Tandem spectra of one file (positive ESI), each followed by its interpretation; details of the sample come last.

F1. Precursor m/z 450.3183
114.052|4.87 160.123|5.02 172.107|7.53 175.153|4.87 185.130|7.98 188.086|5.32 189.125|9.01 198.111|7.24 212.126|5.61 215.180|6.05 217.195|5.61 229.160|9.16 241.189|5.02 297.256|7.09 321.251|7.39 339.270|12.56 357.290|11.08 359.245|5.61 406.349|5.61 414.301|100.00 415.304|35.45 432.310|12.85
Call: [M+H]+ of C26H43NO5: glycodeoxycholic acid, CC(CCC(=O)NCC(=O)O)C1CCC2C3CCC4CC(O)CCC4(C)C3CC(O)C12C, or an isomer much like it. Class: Steroids and steroid derivatives. Retention time: 3.8 min.
Peaks:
- 432.310 C26H42NO4+ (loss of H2O)
- 414.301 C26H40NO3+ (loss of 2 H2O)
- 339.270 C24H35O+
- 297.256 C22H33+
- 229.160 C16H21O+
- 217.195 C16H25+
- 215.180 C16H23+
- 212.126 C11H18NO3+
- 198.111 C10H16NO3+
Chance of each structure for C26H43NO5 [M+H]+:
- glycodeoxycholic acid, CC(CCC(=O)NCC(=O)O)C1CCC2C3CCC4CC(O)CCC4(C)C3CC(O)C12C: 0.48
- Glycohyodeoxycholic acid, CC(CCC(=O)NCC(=O)O)C1CCC2C3CC(O)C4CC(O)CCC4(C)C3CCC12C: 0.08
- CC(CCC(=O)NCC(=O)O)C1CCC2C3C(O)CC4CCCCC4(C)C3CC(O)C12C (in silico): 0.04
- Glycoursodeoxycholic acid, CC(CCC(=O)NCC(=O)O)C1CCC2C3C(O)CC4CC(O)CCC4(C)C3CCC12C: 0.04
- other: 0.36

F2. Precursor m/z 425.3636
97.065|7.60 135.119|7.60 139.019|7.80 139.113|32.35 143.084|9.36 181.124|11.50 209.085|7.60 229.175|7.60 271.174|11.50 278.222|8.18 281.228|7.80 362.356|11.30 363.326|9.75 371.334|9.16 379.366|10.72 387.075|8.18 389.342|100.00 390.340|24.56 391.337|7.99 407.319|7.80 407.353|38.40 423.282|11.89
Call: Best ion formula, uncertain: C26H49O4+. Retention time: 5.0 min.
Peaks:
- 407.353 C26H47O3+ (loss of H2O)
- 389.342 C26H45O2+ (loss of 2 H2O)
- 371.334 C26H43O+ (loss of 3 H2O)
- 363.326 C24H43O2+ (loss of C2H6O2)
- 181.124 C11H17O2+
- 143.084 C11H11+
- 139.113 C9H15O+
- 97.065 C6H9O+

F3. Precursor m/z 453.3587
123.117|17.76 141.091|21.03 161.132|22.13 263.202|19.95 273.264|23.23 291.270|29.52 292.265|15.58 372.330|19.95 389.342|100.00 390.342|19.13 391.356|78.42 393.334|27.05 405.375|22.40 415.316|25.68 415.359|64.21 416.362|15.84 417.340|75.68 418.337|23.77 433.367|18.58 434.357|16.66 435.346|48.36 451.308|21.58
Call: Best ion formula, uncertain: C27H49O5+. Retention time: 5.1 min.
Peaks:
- 435.346 C27H47O4+ (loss of H2O)
- 417.340 C27H45O3+ (loss of 2 H2O)
- 393.334 C25H45O3+ (loss of C2H4O2)
- 391.356 C26H47O2+ (loss of CH2O3)
- 389.342 C26H45O2+ (loss of CH2O2 + H2O)
- 291.270 C20H35O+
- 263.202 C17H27O2+
- 161.132 C12H17+
- 141.091 C8H13O2+
- 123.117 C9H15+

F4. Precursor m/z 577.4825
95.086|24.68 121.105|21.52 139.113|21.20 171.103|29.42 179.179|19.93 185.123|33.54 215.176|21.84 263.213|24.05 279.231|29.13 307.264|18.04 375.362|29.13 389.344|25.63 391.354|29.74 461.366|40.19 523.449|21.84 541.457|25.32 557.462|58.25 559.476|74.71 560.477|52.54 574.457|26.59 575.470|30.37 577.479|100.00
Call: Best ion formula, uncertain: C36H65O5+. Retention time: 5.7 min.
Peaks:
- 577.479 C36H65O5+ precursor
- 559.476 C36H63O4+ (loss of H2O)
- 541.457 C36H61O3+ (loss of 2 H2O)
- 523.449 C36H59O2+ (loss of 3 H2O)
- 461.366 C29H49O4+
- 391.354 C26H47O2+
- 389.344 C26H45O2+
- 375.362 C26H47O+
- 307.264 C20H35O2+
- 279.231 C18H31O2+
- 179.179 C13H23+
- 171.103 C9H15O3+
- 139.113 C9H15O+
- 95.086 C7H11+

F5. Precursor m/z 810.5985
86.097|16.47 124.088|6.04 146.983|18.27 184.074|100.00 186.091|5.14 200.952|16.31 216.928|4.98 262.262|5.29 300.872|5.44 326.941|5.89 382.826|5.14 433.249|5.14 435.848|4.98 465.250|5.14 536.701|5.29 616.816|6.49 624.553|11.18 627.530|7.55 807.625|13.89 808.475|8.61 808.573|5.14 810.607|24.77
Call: Composition C44H86NNaO8P+; not identified further. Class: Glycerophospholipids. This ion alone may not settle the call. Retention time: 7.5 min.
Peaks:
- 810.607 C44H86NNaO8P+ precursor
- 86.097 C5H12N+

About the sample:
Organism or sample type: Homo sapiens
MS platform: maXis
Preparation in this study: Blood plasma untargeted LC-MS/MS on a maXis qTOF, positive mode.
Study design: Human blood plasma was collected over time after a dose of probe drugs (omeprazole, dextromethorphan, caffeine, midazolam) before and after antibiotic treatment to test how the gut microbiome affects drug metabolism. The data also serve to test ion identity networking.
Sample metadata: time: 030 min after dosing; clinical group: before antibiotics; method: LC-MS/MS positive mode maXis; treatment: probe drugs (omeprazole, dextromethorphan, caffeine, midazolam); material: blood plasma
Data set: INN - Drug Metabolism Blood
